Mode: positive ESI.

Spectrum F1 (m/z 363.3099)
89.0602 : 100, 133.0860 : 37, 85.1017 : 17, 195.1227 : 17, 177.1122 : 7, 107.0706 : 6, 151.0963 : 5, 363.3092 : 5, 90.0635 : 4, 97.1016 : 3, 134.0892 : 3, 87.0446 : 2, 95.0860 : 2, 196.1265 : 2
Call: Fragment formulas: 195.1227 C8H19O5+, 151.0963 C6H15O4+, 107.0706 C4H11O3+, 85.1017 C6H13+. Composition C20H43O5+; not identified further. Class: Organooxygen compounds. Elutes at 5.6 min.

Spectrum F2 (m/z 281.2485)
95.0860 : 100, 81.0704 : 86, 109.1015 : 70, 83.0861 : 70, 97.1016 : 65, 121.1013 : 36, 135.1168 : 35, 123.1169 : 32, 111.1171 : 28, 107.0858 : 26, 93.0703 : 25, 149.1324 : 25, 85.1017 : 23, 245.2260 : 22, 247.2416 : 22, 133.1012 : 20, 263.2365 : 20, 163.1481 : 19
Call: Assigned ions: 121.1013 C9H13+, 109.1015 C8H13+, 97.1016 C7H13+, 95.0860 C7H11+, 83.0861 C6H11+, 81.0704 C6H9+. Composition C18H33O2+; not identified further. Elutes at 5.6 min.

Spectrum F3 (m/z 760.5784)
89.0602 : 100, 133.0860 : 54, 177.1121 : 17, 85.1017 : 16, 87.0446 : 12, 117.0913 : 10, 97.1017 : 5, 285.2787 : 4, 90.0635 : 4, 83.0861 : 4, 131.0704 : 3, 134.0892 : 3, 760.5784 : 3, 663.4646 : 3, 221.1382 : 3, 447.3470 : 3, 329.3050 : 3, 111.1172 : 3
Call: Ion C38H82NO13+, likely [M+NH4]+ of C38H78O13; structure open. Class: Organooxygen compounds. Elutes at 5.7 min.
Candidates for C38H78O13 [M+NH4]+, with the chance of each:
  CCCCCCCCCCCCCCOCCOCCOCCOCCOCCOCCOCCOCCOCCOCCOCCOCCO, p=0.30
  none of these, p=0.70

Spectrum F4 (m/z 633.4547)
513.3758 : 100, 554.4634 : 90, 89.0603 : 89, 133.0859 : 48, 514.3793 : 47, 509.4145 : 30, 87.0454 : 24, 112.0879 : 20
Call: Ion C32H66NaO10+, likely [M+Na]+ of C32H66O10; structure open. Another ion of the same compound would help confirm this. Elutes at 5.8 min.

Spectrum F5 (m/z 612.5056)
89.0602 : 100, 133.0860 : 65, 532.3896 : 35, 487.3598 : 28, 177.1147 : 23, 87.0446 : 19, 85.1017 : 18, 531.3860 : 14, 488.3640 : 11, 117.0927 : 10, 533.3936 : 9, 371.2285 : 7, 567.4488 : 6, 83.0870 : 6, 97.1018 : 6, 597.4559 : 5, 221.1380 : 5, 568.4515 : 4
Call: Fragments: 371.2285 C16H35O9+, 87.0446 C4H7O2+, 85.1017 C6H13+. Composition C32H70NO9+; not identified further. Elutes at 5.8 min.

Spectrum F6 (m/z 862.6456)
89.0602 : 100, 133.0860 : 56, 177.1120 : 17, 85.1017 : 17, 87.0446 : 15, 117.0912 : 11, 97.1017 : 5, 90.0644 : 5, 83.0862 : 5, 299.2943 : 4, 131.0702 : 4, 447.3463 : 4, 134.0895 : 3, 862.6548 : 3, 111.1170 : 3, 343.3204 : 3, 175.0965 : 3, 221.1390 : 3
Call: Fragment formulas: 177.1120 C8H17O4+, 133.0860 C6H13O3+, 89.0602 C4H9O2+, 85.1017 C6H13+. Ion C43H92NO15+, likely [M+NH4]+ of C43H88O15; structure open. Class: Organooxygen compounds. Elutes at 5.8 min.
Candidates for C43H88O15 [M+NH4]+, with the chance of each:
  CCCCCCCCCCCCCCCOCCOCCOCCOCCOCCOCCOCCOCCOCCOCCOCCOCCOCCOCCO, p=0.30
  none of these, p=0.70

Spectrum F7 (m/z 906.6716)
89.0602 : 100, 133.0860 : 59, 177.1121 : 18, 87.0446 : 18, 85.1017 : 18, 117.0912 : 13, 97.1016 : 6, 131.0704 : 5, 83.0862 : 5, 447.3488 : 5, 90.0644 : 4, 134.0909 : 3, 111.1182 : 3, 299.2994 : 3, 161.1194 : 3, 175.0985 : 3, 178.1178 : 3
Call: Ion C45H96NO16+, likely [M+NH4]+ of C45H92O16; structure open. Elutes at 5.8 min.
Candidates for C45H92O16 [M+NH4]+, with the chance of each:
  CCCCCCCCCCCCCCCOCCOCCOCCOCCOCCOCCOCCOCCOCCOCCOCCOCCOCCOCCOCCO, p=0.22
  none of these, p=0.78

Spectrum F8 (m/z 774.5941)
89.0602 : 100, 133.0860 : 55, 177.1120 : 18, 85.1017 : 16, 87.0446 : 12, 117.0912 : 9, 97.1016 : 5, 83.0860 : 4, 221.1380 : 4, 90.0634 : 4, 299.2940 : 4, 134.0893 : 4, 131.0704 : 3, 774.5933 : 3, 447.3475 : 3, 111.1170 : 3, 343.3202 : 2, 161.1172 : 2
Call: Fragment formulas: 177.1120 C8H17O4+, 133.0860 C6H13O3+, 117.0912 C6H13O2+, 89.0602 C4H9O2+, 87.0446 C4H7O2+, 85.1017 C6H13+. Ion C39H84NO13+, likely [M+NH4]+ of C39H80O13; structure open. Class: Organooxygen compounds. Elutes at 5.8 min.
Candidates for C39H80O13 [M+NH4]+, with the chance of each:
  CCCCCCCCCCCCCCCOCCOCCOCCOCCOCCOCCOCCOCCOCCOCCOCCOCCO, p=0.49
  none of these, p=0.51

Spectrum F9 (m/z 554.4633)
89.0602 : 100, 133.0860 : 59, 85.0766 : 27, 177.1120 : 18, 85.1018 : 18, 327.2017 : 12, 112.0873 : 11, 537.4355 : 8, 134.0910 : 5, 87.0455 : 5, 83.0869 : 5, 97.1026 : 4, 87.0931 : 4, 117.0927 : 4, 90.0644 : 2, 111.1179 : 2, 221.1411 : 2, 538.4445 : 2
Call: Ion C29H64NO8+, likely [M+NH4]+ of C29H60O8; structure open. Elutes at 5.9 min.
Candidates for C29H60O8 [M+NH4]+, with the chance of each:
  CCCCCCCCCCCCCCCOCCOCCOCCOCCOCCOCCOCCO, p=0.48
  none of these, p=0.52

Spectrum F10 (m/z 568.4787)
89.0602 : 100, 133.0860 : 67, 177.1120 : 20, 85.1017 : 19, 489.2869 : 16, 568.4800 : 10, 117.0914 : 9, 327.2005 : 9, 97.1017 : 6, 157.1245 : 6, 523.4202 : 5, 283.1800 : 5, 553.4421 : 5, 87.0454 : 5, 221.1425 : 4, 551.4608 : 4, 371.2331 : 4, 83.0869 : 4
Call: Assigned ions: 327.2005 C14H31O8+, 117.0914 C6H13O2+, 97.1017 C7H13+, 85.1017 C6H13+. Ion C30H66NO8+, likely [M+NH4]+ of C30H62O8; structure open. Class: Organooxygen compounds. Elutes at 6.0 min.
Candidates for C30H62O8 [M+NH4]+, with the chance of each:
  CCCCCCCCCCCCCCCCOCCOCCOCCOCCOCCOCCOCCO, p=0.53
  none of these, p=0.47

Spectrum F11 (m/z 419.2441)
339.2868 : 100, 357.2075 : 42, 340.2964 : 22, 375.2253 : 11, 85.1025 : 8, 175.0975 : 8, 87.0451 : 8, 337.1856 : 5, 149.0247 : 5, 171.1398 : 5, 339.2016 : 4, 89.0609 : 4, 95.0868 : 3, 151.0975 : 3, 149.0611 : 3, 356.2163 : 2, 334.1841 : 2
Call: Peaks explained: 357.2075 C17H34NaO4S+, 339.2868 C19H40NaO3+, 175.0975 C8H15O4+. Ion C19H40NaO6S+, likely [M+Na]+ of C19H40O6S; structure open. Elutes at 6.1 min.
Candidates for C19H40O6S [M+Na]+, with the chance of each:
  2-(2-pentadecoxyethoxy)ethyl hydrogen sulfate, CCCCCCCCCCCCCCCOCCOCCOS(=O)(=O)O, p=0.10
  [(2R)-3-hexadecoxy-2-hydroxypropyl] hydrogen sulfate, CCCCCCCCCCCCCCCCOCC(O)COS(=O)(=O)O, p=0.08
  1,3-bis(2-ethylhexoxy)propan-2-yl hydrogen sulfate, CCCCC(CC)COCC(COCC(CC)CCCC)OS(=O)(=O)O, p=0.04
  none of these, p=0.78

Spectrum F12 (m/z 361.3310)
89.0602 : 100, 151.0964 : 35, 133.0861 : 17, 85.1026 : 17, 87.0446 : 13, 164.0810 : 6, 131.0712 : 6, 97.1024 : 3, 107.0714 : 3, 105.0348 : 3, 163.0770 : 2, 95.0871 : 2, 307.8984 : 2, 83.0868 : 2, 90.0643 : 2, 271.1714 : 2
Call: Composition C21H45O4+; not identified further. Another ion of the same compound would help confirm this. Elutes at 6.2 min.

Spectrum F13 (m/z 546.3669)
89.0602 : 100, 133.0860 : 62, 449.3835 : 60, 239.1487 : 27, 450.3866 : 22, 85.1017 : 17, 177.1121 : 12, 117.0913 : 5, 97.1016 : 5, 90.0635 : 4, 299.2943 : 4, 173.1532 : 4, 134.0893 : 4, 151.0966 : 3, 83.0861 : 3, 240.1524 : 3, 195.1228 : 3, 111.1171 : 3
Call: Fragments: 449.3835 C25H53O6+, 133.0860 C6H13O3+, 89.0602 C4H9O2+. Ion C25H56NO9S+, likely [M+NH4]+ of C25H52O9S; structure open. Class: Organic sulfuric acids and derivatives. Elutes at 6.3 min.
Candidates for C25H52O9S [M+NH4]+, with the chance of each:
  CCCCCCCCCCCCCCCOCCOCCOCCOCCOCCOS(=O)(=O)O, p=0.47
  none of these, p=0.53

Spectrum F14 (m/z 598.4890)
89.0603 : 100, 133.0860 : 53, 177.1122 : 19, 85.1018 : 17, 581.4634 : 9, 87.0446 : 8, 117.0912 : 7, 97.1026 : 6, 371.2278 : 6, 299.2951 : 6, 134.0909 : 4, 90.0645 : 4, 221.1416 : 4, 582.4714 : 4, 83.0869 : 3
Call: Main product ions: 581.4634 C31H65O9+, 117.0912 C6H13O2+, 87.0446 C4H7O2+, 85.1018 C6H13+. Composition C31H68NO9+; not identified further. Elutes at 6.3 min.

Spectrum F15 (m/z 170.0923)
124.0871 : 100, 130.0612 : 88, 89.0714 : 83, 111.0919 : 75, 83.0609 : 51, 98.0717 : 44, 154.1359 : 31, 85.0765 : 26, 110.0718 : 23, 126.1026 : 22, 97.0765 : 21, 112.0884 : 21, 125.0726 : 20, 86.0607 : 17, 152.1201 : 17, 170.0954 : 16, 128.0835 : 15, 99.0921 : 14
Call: Main product ions: 130.0612 C4H8N3O2+, 124.0871 C6H10N3+, 111.0919 C6H11N2+, 98.0717 C4H8N3+, 89.0714 C3H9N2O+, 83.0609 C4H7N2+. Ion C7H12N3O2+, likely [M+H]+ of C7H11N3O2; structure open. Elutes at 6.7 min.

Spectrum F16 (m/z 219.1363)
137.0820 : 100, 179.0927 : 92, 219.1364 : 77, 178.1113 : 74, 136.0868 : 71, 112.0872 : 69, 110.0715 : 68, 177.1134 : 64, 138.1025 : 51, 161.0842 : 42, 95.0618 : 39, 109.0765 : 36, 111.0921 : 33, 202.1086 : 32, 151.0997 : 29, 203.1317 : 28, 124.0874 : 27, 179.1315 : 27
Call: Main product ions: 137.0820 C6H9N4+, 136.0868 C7H10N3+, 112.0872 C5H10N3+, 110.0715 C5H8N3+. Composition C10H15N6+; not identified further. Elutes at 6.9 min.

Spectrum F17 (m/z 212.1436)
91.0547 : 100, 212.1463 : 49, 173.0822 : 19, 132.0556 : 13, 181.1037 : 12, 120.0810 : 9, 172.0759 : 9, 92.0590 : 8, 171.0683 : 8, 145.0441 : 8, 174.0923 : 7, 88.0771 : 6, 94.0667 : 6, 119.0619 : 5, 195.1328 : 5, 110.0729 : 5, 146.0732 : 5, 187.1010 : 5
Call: Peaks explained: 120.0810 C8H10N+, 91.0547 C7H7+. Composition C15H18N+; not identified further. Elutes at 7.3 min.

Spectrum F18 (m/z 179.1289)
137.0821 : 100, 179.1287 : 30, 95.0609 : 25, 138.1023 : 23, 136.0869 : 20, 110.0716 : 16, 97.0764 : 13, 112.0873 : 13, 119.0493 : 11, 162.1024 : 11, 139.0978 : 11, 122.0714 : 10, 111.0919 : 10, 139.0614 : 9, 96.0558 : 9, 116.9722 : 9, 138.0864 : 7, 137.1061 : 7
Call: Main product ions: 138.1023 C7H12N3+, 137.0821 C6H9N4+, 136.0869 C7H10N3+, 110.0716 C5H8N3+, 97.0764 C5H9N2+, 95.0609 C5H7N2+. Composition C9H15N4+; not identified further. Elutes at 7.3 min.

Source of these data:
Species named by the depositors: Bike
Acquired on: Q Exactive
Preparation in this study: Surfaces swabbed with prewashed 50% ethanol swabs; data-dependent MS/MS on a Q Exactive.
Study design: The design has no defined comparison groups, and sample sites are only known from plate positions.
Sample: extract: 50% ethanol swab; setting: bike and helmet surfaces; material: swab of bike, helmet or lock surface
Data set: Wide MS Course Human Habitat Group 1
Accession: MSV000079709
